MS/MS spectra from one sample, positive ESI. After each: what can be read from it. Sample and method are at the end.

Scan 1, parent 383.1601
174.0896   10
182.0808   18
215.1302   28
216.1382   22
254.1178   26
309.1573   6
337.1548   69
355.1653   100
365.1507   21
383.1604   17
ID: Ion formula C21H23N2O5+; adduct and structure open. (p = 1.00). It comes off at 8.1 min.
Peaks: 182.0808 = C9H12NO3+; 215.1302 = C14H17NO+•; 216.1382 = C14H18NO+; 254.1178 = C16H16NO2+; 337.1548 = C20H21N2O3+ (loss of CH2O2); 355.1653 = C20H23N2O4+ (loss of CO); 365.1507 = C21H21N2O4+ (loss of H2O); 383.1604 = C21H23N2O5+ (precursor)

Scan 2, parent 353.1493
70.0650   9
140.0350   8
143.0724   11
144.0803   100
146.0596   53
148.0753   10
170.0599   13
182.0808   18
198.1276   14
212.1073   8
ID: Ion C20H21N2O4+, likely [M+H]+ of C20H20N2O4; structure open. (p = 0.94). It comes off at 8.1 min.
Peaks: 70.0650 = C4H8N+; 140.0350 = C6H6NO3+; 143.0724 = C10H9N+•; 144.0803 = C10H10N+; 146.0596 = C9H8NO+; 148.0753 = C9H10NO+; 170.0599 = C11H8NO+; 182.0808 = C9H12NO3+; 198.1276 = C14H16N+; 212.1073 = C14H14NO+

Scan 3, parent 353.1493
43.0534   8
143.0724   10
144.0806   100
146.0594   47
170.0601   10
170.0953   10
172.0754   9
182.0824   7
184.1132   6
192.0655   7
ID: Ion C20H21N2O4+, likely [M+H]+ of C20H20N2O4; structure open. (p = 0.93). It comes off at 8.1 min.
Peaks: 43.0534 = C3H7+; 144.0806 = C10H10N+; 146.0594 = C9H8NO+; 170.0601 = C11H8NO+; 170.0953 = C12H12N+; 172.0754 = C11H10NO+; 192.0655 = C10H10NO3+

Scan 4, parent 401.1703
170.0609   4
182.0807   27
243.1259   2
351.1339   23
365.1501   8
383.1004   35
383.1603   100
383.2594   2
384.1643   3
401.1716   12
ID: Ion C21H25N2O6+, likely [M+H]+ of C21H24N2O6; structure open. (p = 0.94). It comes off at 8.2 min.
Peaks: 182.0807 = C9H12NO3+; 351.1339 = C20H19N2O4+ (loss of CH6O2); 365.1501 = C21H21N2O4+ (loss of 2 H2O); 383.1603 = C21H23N2O5+ (loss of H2O); 401.1716 = C21H25N2O6+ (precursor)

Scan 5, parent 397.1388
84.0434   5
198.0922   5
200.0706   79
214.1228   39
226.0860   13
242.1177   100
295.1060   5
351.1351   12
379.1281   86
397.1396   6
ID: Ion C21H21N2O6+, likely [M+H]+ of C21H20N2O6; structure open. (p = 0.92). It comes off at 8.2 min.
Peaks: 84.0434 = C4H6NO+; 200.0706 = C12H10NO2+; 214.1228 = C14H16NO+; 226.0860 = C14H12NO2+; 242.1177 = C15H16NO2+; 295.1060 = C17H15N2O3+; 351.1351 = C20H19N2O4+ (loss of CH2O2); 379.1281 = C21H19N2O5+ (loss of H2O); 397.1396 = C21H21N2O6+ (precursor)

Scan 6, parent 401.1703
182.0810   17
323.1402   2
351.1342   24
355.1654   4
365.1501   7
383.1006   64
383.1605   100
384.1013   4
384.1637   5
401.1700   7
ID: Ion C21H25N2O6+, likely [M+H]+ of C21H24N2O6; structure open. (p = 0.94). It comes off at 8.2 min.
Peaks: 182.0810 = C9H12NO3+; 351.1342 = C20H19N2O4+ (loss of CH6O2); 355.1654 = C20H23N2O4+ (loss of CH2O2); 365.1501 = C21H21N2O4+ (loss of 2 H2O); 383.1605 = C21H23N2O5+ (loss of H2O); 401.1700 = C21H25N2O6+ (precursor)

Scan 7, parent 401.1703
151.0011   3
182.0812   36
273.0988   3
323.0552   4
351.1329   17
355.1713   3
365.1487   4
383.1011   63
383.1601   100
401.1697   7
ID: Ion C21H25N2O6+, likely [M+H]+ of C21H24N2O6; structure open. (p = 0.93). It comes off at 8.2 min.
Peaks: 182.0812 = C9H12NO3+; 351.1329 = C20H19N2O4+ (loss of CH6O2); 383.1601 = C21H23N2O5+ (loss of H2O); 401.1697 = C21H25N2O6+ (precursor)

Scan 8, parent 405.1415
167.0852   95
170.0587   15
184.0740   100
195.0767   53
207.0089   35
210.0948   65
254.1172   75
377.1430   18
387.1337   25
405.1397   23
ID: Best formula C16H17FN8O4 as [M+H]+; not identified further. It comes off at 8.2 min.
Peaks: 387.1337 = C16H16FN8O3+ (loss of H2O); 405.1397 = C16H18FN8O4+ (precursor)

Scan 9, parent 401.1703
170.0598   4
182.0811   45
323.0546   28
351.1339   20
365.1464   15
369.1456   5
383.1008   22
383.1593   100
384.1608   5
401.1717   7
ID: Ion C21H25N2O6+, likely [M+H]+ of C21H24N2O6; structure open. (p = 0.92). It comes off at 8.3 min.
Peaks: 170.0598 = C11H8NO+; 182.0811 = C9H12NO3+; 351.1339 = C20H19N2O4+ (loss of CH6O2); 369.1456 = C20H21N2O5+ (loss of CH4O); 383.1593 = C21H23N2O5+ (loss of H2O); 401.1717 = C21H25N2O6+ (precursor)

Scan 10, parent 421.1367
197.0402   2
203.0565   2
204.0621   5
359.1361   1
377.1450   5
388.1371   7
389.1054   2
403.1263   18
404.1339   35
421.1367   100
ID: Ion C21H22N2NaO6+, likely [M+Na]+ of C21H22N2O6; structure open. (p = 0.94). It comes off at 8.3 min.
Candidates for C21H22N2O6 [M+Na]+, with the chance of each: COc1ccc2c(c1)N(O)C(=O)C21CC2N=C(C(C)=CC(=O)O)C3CC1OCC23 (in silico) 0.13; COc1cc(OC)c2c(c1)C13CC4C(COC1=N2)C1CC3[N+]4([O-])CC1=CC(=O)O (in silico) 0.07; not listed 0.80
Peaks: 204.0621 = C9H11NNaO3+; 377.1450 = C20H22N2NaO4+ (loss of CO2); 403.1263 = C21H20N2NaO5+ (loss of H2O); 404.1339 = C21H21N2NaO5+•; 421.1367 = C21H22N2NaO6+ (precursor)

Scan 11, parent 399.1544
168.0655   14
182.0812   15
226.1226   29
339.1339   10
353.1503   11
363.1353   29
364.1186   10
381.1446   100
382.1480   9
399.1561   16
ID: Ion C21H23N2O6+, likely [M+H]+ of C21H22N2O6; structure open. (p = 0.93). It comes off at 8.3 min.
Peaks: 168.0655 = C8H10NO3+; 182.0812 = C9H12NO3+; 226.1226 = C15H16NO+; 339.1339 = C19H19N2O4+ (loss of C2H4O2); 353.1503 = C20H21N2O4+ (loss of CH2O2); 364.1186 = C21H18NO5+ (loss of H2O + NH3); 381.1446 = C21H21N2O5+ (loss of H2O); 399.1561 = C21H23N2O6+ (precursor)

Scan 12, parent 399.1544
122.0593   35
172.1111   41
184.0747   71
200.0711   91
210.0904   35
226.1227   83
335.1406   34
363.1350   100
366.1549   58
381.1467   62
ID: C21H23N2O6+ fits the precursor and fragments; [M+H]+ of C21H22N2O6. Structure not assigned. It comes off at 8.3 min.
Peaks: 122.0593 = C7H8NO+; 172.1111 = C12H14N+; 184.0747 = C12H10NO+; 200.0711 = C12H10NO2+; 210.0904 = C14H12NO+; 226.1227 = C15H16NO+; 363.1350 = C21H19N2O4+ (loss of 2 H2O)

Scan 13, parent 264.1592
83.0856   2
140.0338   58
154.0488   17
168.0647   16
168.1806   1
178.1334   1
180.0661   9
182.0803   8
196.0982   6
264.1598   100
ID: Ion C15H22NO3+, likely [M+H]+ of C15H21NO3; structure open. (p = 0.96). It comes off at 8.3 min.
Candidates for C15H21NO3 [M+H]+, with the chance of each: Pyridoxatin, C=CC1CC(C)CC(C)C1c1c(O)ccn(O)c1=O 0.38; CC1CCC2C(C1)c1c(ccn(O)c1=O)OC2(C)C 0.11; C=C(C)C1CCC(C)CC1c1c(O)ccn(O)c1=O 0.07; CC1CC(C)C2c3c(ccn(O)c3=O)OC(C)C2C1 (in silico) 0.05; not listed 0.39
Peaks: 140.0338 = C6H6NO3+; 154.0488 = C7H8NO3+; 168.0647 = C8H10NO3+ (loss of C7H12); 180.0661 = C9H10NO3+ (loss of C6H12); 182.0803 = C9H12NO3+ (loss of C6H10); 264.1598 = C15H22NO3+ (precursor)

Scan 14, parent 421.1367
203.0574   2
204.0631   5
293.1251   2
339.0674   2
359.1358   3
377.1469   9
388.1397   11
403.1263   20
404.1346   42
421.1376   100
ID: Ion C21H22N2NaO6+, likely [M+Na]+ of C21H22N2O6; structure open. (p = 0.94). It comes off at 8.3 min.
Candidates for C21H22N2O6 [M+Na]+, with the chance of each: COc1ccc2c(c1)N(O)C(=O)C21CC2N=C(C(C)=CC(=O)O)C3CC1OCC23 (in silico) 0.13; COc1cc(OC)c2c(c1)C13CC4C(COC1=N2)C1CC3[N+]4([O-])CC1=CC(=O)O (in silico) 0.07; not listed 0.80
Peaks: 203.0574 = C12H8N2Na+; 204.0631 = C9H11NNaO3+; 293.1251 = C16H18N2NaO2+; 359.1358 = C20H20N2NaO3+ (loss of CH2O3); 377.1469 = C20H22N2NaO4+ (loss of CO2); 403.1263 = C21H20N2NaO5+ (loss of H2O); 404.1346 = C21H21N2NaO5+•; 421.1376 = C21H22N2NaO6+ (precursor)

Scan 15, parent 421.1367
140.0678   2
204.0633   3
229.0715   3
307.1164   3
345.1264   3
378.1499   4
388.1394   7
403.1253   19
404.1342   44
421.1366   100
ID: Ion C21H22N2NaO6+, likely [M+Na]+ of C21H22N2O6; structure open. (p = 0.91). It comes off at 8.3 min.
Candidates for C21H22N2O6 [M+Na]+, with the chance of each: COc1ccc2c(c1)N(O)C(=O)C21CC2N=C(C(C)=CC(=O)O)C3CC1OCC23 (in silico) 0.13; COc1cc(OC)c2c(c1)C13CC4C(COC1=N2)C1CC3[N+]4([O-])CC1=CC(=O)O (in silico) 0.07; not listed 0.80
Peaks: 140.0678 = C5H11NNaO2+; 204.0633 = C9H11NNaO3+; 307.1164 = C16H19O6+; 403.1253 = C21H20N2NaO5+ (loss of H2O); 404.1342 = C21H21N2NaO5+•; 421.1366 = C21H22N2NaO6+ (precursor)

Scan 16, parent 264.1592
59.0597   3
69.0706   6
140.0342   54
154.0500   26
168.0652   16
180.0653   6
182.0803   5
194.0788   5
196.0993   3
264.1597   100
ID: Level 3: related to the [M+H]+ ion of 2-hydroxy-6,6a,8,10-tetramethyl-6,7,8,9,10,10a-hexahydroisochromeno[4,3-c]pyridin-1-one, CC1CC(C)C2c3c(ccn(O)c3=O)OC(C)C2(C)C1, with -CH2 (-14.0157 Da). Formula C15H21NO3, [M+H]+. Suggests one CH2 fewer (demethylated form or lower homolog). Treat the relationship as a lead only. It comes off at 8.3 min.
Peaks: 140.0342 = C6H6NO3+; 154.0500 = C7H8NO3+; 168.0652 = C8H10NO3+ (loss of C7H12); 180.0653 = C9H10NO3+ (loss of C6H12); 182.0803 = C9H12NO3+ (loss of C6H10); 264.1597 = C15H22NO3+ (precursor)

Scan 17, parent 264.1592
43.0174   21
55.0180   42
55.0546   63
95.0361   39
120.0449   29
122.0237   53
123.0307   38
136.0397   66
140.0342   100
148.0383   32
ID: Ion C15H22NO3+, likely [M+H]+ of C15H21NO3; structure open. (p = 0.93). It comes off at 8.3 min.
Candidates for C15H21NO3 [M+H]+, with the chance of each: Pyridoxatin, C=CC1CC(C)CC(C)C1c1c(O)ccn(O)c1=O 0.48; C=C(C)C1CCC(C)CC1c1c(O)ccn(O)c1=O 0.06; CC1CCC2C(C1)c1c(ccn(O)c1=O)OC2(C)C 0.06; not listed 0.40
Peaks: 43.0174 = C2H3O+; 55.0180 = C3H3O+; 55.0546 = C4H7+; 95.0361 = C5H5NO+•; 120.0449 = C7H6NO+; 122.0237 = C6H4NO2+; 123.0307 = C6H5NO2+•; 136.0397 = C7H6NO2+; 140.0342 = C6H6NO3+; 148.0383 = C8H6NO2+

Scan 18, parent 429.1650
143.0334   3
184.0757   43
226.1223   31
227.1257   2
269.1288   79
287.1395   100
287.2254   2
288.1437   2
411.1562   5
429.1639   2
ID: Formula only (level 4): C22H24N2O7, [M+H]+. It comes off at 8.5 min.
Peaks: 184.0757 = C12H10NO+; 226.1223 = C15H16NO+; 269.1288 = C16H17N2O2+; 287.1395 = C16H19N2O3+; 411.1562 = C22H23N2O6+ (loss of H2O); 429.1639 = C22H25N2O7+ (precursor)

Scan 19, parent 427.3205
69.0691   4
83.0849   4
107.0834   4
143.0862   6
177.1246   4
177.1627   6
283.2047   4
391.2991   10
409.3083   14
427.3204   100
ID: Ion formula C28H43O3+; adduct and structure open. (p = 0.95). It comes off at 8.5 min.
Peaks: 69.0691 = C5H9+; 83.0849 = C6H11+; 143.0862 = C11H11+; 177.1627 = C13H21+; 283.2047 = C20H27O+; 391.2991 = C28H39O+ (loss of 2 H2O); 409.3083 = C28H41O2+ (loss of H2O); 427.3204 = C28H43O3+ (precursor)

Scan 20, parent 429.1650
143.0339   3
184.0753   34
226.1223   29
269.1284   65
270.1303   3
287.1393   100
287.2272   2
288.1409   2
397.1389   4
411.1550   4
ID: Ion C22H25N2O7+; neutral C22H24N2O7, RDBE 12; structure open. It comes off at 8.6 min.
Peaks: 184.0753 = C12H10NO+; 226.1223 = C15H16NO+; 269.1284 = C16H17N2O2+; 287.1393 = C16H19N2O3+; 411.1550 = C22H23N2O6+ (loss of H2O)

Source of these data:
Organism or sample type: Aspergillus section Flavi
Mass spectrometer: Agilent Quadrupole Time-of-Flight LC/MS
Material: agar culture plugs
Time: 7 days
Extract: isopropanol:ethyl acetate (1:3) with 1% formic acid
Medium: Czapek yeast agar (CYA)
Dataset: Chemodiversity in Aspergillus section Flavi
